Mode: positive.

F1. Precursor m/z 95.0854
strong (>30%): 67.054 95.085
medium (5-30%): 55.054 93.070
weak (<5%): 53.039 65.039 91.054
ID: The ion is C7H11+. Possibly formed in the source. Confidence 1.00. Observed at 14.2 min.
Annotated peaks: m/z 55.054 C4H7+ (C3H4 lost); m/z 65.039 C5H5+ (C2H6 lost); m/z 67.054 C5H7+ (C2H4 lost); m/z 95.085 precursor

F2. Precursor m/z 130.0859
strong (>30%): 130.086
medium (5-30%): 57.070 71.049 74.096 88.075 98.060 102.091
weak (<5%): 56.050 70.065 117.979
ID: The ion is C6H12NO2+. Confidence 1.00. Observed at 14.2 min.
Annotated peaks: m/z 56.050 C3H6N+ (C3H6O2 lost); m/z 57.070 C4H9+ (C2H3NO2 lost); m/z 70.065 C4H8N+ (C2H4O2 lost); m/z 71.049 C4H7O+ (C2H5NO lost); m/z 74.096 C4H12N+ (C2O2 lost); m/z 88.075 C4H10NO+ (C2H2O lost); m/z 98.060 C5H8NO+ (CH4O lost); m/z 102.091 C5H12NO+ (CO lost); m/z 130.086 precursor

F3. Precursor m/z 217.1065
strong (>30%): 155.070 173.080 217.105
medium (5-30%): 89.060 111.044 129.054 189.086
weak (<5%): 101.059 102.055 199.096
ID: Unassigned. Observed at 14.2 min.

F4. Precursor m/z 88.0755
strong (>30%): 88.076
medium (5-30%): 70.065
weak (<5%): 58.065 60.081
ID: Ion C4H10NO+, likely [M+H]+ of C4H9NO; structure open. Confidence 0.98. Observed at 14.3 min.
Candidates for C4H9NO [M+H]+, with the chance of each: 2-(1-Aziridinyl)ethanol, OCCN1CC1 (0.17); (1-methylaziridin-2-yl)methanol, CN1CC1CO (0.09); 3-aminobut-3-en-2-ol, C=C(N)C(C)O (0.08); other (0.66)
Annotated peaks: m/z 58.065 C3H8N+ (CH2O lost); m/z 60.081 C3H10N+ (CO lost); m/z 70.065 C4H8N+ (H2O lost); m/z 88.076 precursor

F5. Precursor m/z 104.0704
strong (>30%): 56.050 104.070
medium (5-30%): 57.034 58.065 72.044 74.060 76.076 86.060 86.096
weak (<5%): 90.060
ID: The ion is C4H10NO2+. Confidence 1.00. Observed at 14.3 min.
Annotated peaks: m/z 56.050 C3H6N+ (CH4O2 lost); m/z 57.034 C3H5O+ (CH5NO lost); m/z 58.065 C3H8N+ (CH2O2 lost); m/z 72.044 C3H6NO+ (CH4O lost); m/z 74.060 C3H8NO+ (CH2O lost); m/z 76.076 C3H10NO+ (CO lost); m/z 86.060 C4H8NO+ (H2O lost); m/z 104.070 precursor

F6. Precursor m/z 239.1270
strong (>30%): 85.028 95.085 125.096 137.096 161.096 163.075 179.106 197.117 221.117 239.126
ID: Ion C13H19O4+, likely [M+H]+ of C13H18O4; structure open. Confidence 0.94. Observed at 14.3 min.
Annotated peaks: m/z 85.028 C4H5O2+ (C9H14O2 lost); m/z 95.085 C7H11+ (C6H8O4 lost); m/z 125.096 C8H13O+ (C5H6O3 lost); m/z 137.096 C9H13O+ (C4H6O3 lost); m/z 161.096 C11H13O+ (C2H6O3 lost); m/z 163.075 C10H11O2+ (C3H8O2 lost); m/z 179.106 C11H15O2+ (C2H4O2 lost); m/z 197.117 C11H17O3+ (C2H2O lost); m/z 221.117 C13H17O3+ (H2O lost); m/z 239.126 precursor

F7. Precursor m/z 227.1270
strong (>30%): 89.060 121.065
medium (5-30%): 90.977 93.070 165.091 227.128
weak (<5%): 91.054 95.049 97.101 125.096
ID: Ion formula probably C12H19O4+. Confidence 0.82. Observed at 14.3 min.
Annotated peaks: m/z 89.060 C4H9O2+ (C8H10O2 lost); m/z 93.070 C7H9+ (C5H10O4 lost); m/z 95.049 C6H7O+ (C6H12O3 lost); m/z 121.065 C8H9O+ (C4H10O3 lost); m/z 125.096 C8H13O+ (C4H6O3 lost); m/z 165.091 C10H13O2+ (C2H6O2 lost); m/z 227.128 precursor

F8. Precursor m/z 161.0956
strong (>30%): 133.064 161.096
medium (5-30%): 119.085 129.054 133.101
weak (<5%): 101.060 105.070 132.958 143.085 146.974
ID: The ion is C11H13O+. Confidence 1.00. Observed at 14.3 min.
Annotated peaks: m/z 105.070 C8H9+ (C3H4O lost); m/z 119.085 C9H11+ (C2H2O lost); m/z 133.064 C9H9O+ (C2H4 lost); m/z 133.101 C10H13+ (CO lost); m/z 143.085 C11H11+ (H2O lost); m/z 161.096 precursor

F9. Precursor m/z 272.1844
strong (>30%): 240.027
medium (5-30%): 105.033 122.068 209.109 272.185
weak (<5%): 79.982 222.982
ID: No confident match or formula. Observed at 14.3 min.

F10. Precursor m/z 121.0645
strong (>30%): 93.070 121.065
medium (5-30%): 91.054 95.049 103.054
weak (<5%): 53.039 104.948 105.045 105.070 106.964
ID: The ion is C8H9O+. Confidence 1.00. Observed at 14.4 min.
Annotated peaks: m/z 53.039 C4H5+ (C4H4O lost); m/z 91.054 C7H7+ (CH2O lost); m/z 93.070 C7H9+ (CO lost); m/z 95.049 C6H7O+ (C2H2 lost); m/z 103.054 C8H7+ (H2O lost); m/z 121.065 precursor

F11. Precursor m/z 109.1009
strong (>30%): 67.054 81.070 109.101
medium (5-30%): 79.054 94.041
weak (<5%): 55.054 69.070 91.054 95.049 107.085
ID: The ion is C8H13+. Confidence 1.00. Observed at 14.4 min.
Annotated peaks: m/z 55.054 C4H7+ (C4H6 lost); m/z 67.054 C5H7+ (C3H6 lost); m/z 79.054 C6H7+ (C2H6 lost); m/z 81.070 C6H9+ (C2H4 lost); m/z 109.101 precursor

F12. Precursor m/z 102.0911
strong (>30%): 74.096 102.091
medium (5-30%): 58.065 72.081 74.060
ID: The ion is C5H12NO+. Confidence 0.94. Observed at 14.4 min.
Annotated peaks: m/z 58.065 C3H8N+ (C2H4O lost); m/z 72.081 C4H10N+ (CH2O lost); m/z 74.060 C3H8NO+ (C2H4 lost); m/z 74.096 C4H12N+ (CO lost); m/z 102.091 precursor

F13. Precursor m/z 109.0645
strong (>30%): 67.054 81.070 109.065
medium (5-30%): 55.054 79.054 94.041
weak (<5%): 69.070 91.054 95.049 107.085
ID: The ion is C7H9O+. Confidence 1.00. Observed at 14.4 min.
Annotated peaks: m/z 55.054 C4H7+ (C3H2O lost); m/z 67.054 C5H7+ (C2H2O lost); m/z 79.054 C6H7+ (CH2O lost); m/z 81.070 C6H9+ (CO lost); m/z 94.041 C6H6O+•; m/z 109.065 precursor

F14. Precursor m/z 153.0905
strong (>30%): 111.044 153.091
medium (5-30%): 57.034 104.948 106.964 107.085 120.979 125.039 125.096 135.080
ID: The ion is C9H13O2+. Confidence 0.99. Observed at 14.4 min.
Annotated peaks: m/z 57.034 C3H5O+ (C6H8O lost); m/z 107.085 C8H11+ (CH2O2 lost); m/z 111.044 C6H7O2+ (C3H6 lost); m/z 125.096 C8H13O+ (CO lost); m/z 135.080 C9H11O+ (H2O lost); m/z 153.091 precursor

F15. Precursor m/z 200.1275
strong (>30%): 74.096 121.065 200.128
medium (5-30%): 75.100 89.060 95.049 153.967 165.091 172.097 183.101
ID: The ion is C10H18NO3+. Likely class: Phenol ethers. Confidence 0.99. Observed at 14.4 min.
Annotated peaks: m/z 89.060 C4H9O2+ (C6H9NO lost); m/z 95.049 C6H7O+ (C4H11NO2 lost); m/z 121.065 C8H9O+ (C2H9NO2 lost); m/z 165.091 C10H13O2+ (H2O + NH3 lost); m/z 172.097 C8H14NO3+ (C2H4 lost); m/z 183.101 C10H15O3+ (NH3 lost); m/z 200.128 precursor

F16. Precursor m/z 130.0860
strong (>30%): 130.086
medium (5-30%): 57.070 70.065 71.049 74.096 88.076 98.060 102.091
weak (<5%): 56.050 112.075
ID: The ion is C6H12NO2+. Confidence 1.00. Observed at 14.4 min.
Annotated peaks: m/z 56.050 C3H6N+ (C3H6O2 lost); m/z 57.070 C4H9+ (C2H3NO2 lost); m/z 70.065 C4H8N+ (C2H4O2 lost); m/z 71.049 C4H7O+ (C2H5NO lost); m/z 74.096 C4H12N+ (C2O2 lost); m/z 88.076 C4H10NO+ (C2H2O lost); m/z 98.060 C5H8NO+ (CH4O lost); m/z 102.091 C5H12NO+ (CO lost); m/z 112.075 C6H10NO+ (H2O lost); m/z 130.086 precursor

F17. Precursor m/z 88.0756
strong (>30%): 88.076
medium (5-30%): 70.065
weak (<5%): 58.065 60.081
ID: Ion C4H10NO+, likely [M+H]+ of C4H9NO; structure open. Confidence 0.98. Observed at 14.4 min.
Candidates for C4H9NO [M+H]+, with the chance of each: 2-(1-Aziridinyl)ethanol, OCCN1CC1 (0.18); (1-methylaziridin-2-yl)methanol, CN1CC1CO (0.09); 2-(methylamino)prop-2-en-1-ol, C=C(CO)NC (0.08); other (0.65)
Annotated peaks: m/z 58.065 C3H8N+ (CH2O lost); m/z 60.081 C3H10N+ (CO lost); m/z 70.065 C4H8N+ (H2O lost); m/z 88.076 precursor

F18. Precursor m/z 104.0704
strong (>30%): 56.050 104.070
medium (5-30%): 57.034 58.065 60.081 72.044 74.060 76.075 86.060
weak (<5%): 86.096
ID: The ion is C4H10NO2+. Confidence 1.00. Observed at 14.4 min.
Annotated peaks: m/z 56.050 C3H6N+ (CH4O2 lost); m/z 57.034 C3H5O+ (CH5NO lost); m/z 58.065 C3H8N+ (CH2O2 lost); m/z 60.081 C3H10N+ (CO2 lost); m/z 72.044 C3H6NO+ (CH4O lost); m/z 74.060 C3H8NO+ (CH2O lost); m/z 76.075 C3H10NO+ (CO lost); m/z 86.060 C4H8NO+ (H2O lost); m/z 104.070 precursor

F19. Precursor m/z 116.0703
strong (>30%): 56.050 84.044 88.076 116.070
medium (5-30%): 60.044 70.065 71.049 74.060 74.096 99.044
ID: The ion is C5H10NO2+. Confidence 1.00. Observed at 14.4 min.
Annotated peaks: m/z 56.050 C3H6N+ (C2H4O2 lost); m/z 60.044 C2H6NO+ (C3H4O lost); m/z 70.065 C4H8N+ (CH2O2 lost); m/z 71.049 C4H7O+ (CH3NO lost); m/z 74.060 C3H8NO+ (C2H2O lost); m/z 84.044 C4H6NO+ (CH4O lost); m/z 88.076 C4H10NO+ (CO lost); m/z 99.044 C5H7O2+ (NH3 lost); m/z 116.070 precursor

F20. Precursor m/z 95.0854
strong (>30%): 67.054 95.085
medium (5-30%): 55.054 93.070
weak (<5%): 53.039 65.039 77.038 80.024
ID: The ion is C7H11+. Confidence 1.00. Observed at 14.5 min.
Annotated peaks: m/z 53.039 C4H5+ (C3H6 lost); m/z 55.054 C4H7+ (C3H4 lost); m/z 65.039 C5H5+ (C2H6 lost); m/z 67.054 C5H7+ (C2H4 lost); m/z 95.085 precursor

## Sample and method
Mass spectrometer: Q Exactive HF
Preparation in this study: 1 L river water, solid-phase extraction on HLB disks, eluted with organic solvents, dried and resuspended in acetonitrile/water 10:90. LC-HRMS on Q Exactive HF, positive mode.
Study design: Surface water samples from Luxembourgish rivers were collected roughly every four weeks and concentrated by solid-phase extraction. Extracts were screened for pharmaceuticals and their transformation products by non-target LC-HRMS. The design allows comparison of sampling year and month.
Material: river surface water
Setting: river, Luxembourg monitoring
Method: LC-HRMS Q Exactive HF, positive mode
Extract: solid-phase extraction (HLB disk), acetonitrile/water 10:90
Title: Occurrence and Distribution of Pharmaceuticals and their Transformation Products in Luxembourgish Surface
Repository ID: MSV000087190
